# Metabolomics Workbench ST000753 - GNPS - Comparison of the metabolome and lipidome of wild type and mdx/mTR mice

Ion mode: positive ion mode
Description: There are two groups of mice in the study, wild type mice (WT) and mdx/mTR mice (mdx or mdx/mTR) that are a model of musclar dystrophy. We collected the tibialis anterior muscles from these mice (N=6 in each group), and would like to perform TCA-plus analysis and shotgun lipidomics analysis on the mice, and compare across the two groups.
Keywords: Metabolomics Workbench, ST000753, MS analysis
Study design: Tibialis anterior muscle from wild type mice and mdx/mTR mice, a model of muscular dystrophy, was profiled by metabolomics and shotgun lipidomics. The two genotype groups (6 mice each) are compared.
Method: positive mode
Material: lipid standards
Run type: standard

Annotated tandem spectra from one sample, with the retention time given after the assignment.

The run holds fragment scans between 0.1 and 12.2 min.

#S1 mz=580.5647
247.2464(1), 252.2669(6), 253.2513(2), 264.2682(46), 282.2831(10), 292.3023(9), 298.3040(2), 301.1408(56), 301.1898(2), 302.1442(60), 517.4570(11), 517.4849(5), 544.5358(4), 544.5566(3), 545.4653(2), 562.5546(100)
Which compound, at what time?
Ion C37H74NO3+, likely [M+H]+ of C37H73NO3; structure open. Class: Sphingolipids. Confidence 0.99. tR 7.7 min.
Peak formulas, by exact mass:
562.5546: C37H72NO2+ (loss of H2O)
264.2682: C18H34N+

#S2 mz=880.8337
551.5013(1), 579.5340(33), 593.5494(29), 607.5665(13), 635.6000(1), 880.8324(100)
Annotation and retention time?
triacylglycerol; TG 52:0; C55H106O6; [M+NH4]+. tR 11.0 min.
Peak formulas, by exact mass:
880.8324: C55H110NO6+ (precursor)
607.5665: C39H75O4+
593.5494: C38H73O4+
579.5340: C37H71O4+

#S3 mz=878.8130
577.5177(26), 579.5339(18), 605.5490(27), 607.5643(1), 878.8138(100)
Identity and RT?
Ion C55H108NO6+, likely [M+NH4]+ of C55H104O6; structure open. Confidence 1.00. tR 10.8 min.
Peak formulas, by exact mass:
878.8138: C55H108NO6+ (precursor)
607.5643: C39H75O4+
605.5490: C39H73O4+
579.5339: C37H71O4+
577.5177: C37H69O4+

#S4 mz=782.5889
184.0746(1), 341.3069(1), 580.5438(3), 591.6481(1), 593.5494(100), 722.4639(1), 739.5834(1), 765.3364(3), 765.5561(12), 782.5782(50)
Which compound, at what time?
Fragments are those of a phosphatidylglycerol (or its isomer BMP). Mass fits PG 35:0, C41H81O10P, as [M+NH4]+. Only the total of carbons and double bonds is known. tR 6.6 min.
Peak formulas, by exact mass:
593.5494: C38H73O4+

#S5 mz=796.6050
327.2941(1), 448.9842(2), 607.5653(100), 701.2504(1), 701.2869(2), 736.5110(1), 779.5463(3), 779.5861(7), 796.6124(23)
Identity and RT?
Level 3: PG 36:0 | C42H83O10P | [M+NH4]+. Sum composition; the individual chains are not resolved. tR 6.9 min.
Peak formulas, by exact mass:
796.6124: C42H87NO10P+ (precursor)
607.5653: C39H75O4+

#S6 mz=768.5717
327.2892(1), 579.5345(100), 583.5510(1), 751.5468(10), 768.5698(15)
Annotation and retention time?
Ion C40H83NO10P+, likely [M+NH4]+ of C40H79O10P; structure open. Class: Glycerophospholipids. Confidence 0.98. tR 6.2 min.
Peak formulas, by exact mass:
768.5698: C40H83NO10P+ (precursor)
751.5468: C40H80O10P+ (loss of NH3)
579.5345: C37H71O4+

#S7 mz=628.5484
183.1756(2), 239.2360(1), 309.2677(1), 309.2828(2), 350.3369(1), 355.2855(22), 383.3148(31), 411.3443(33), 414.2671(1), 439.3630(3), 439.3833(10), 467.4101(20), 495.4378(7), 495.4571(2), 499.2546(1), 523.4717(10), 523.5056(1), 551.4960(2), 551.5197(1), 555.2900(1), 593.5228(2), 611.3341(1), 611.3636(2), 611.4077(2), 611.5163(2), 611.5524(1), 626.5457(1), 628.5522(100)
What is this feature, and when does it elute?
[M+NH4]+ of TG 34:0, C37H70O6 (rule-based lipid annotation). Sum composition; the individual chains are not resolved. tR 8.3 min.
Peak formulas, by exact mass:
628.5522: C37H74NO6+ (precursor)
523.4717: C33H63O4+
495.4571: C35H59O+
467.4101: C29H55O4+
383.3148: C23H43O4+
355.2855: C21H39O4+

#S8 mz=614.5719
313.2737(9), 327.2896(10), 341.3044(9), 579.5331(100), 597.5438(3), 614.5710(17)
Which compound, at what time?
Ion formula probably C37H76NO5+. tR 8.4 min.
Peak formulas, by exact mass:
614.5710: C37H76NO5+ (precursor)
579.5331: C37H71O4+ (loss of H2O + NH3)
341.3044: C21H41O3+
327.2896: C20H39O3+
313.2737: C19H37O3+
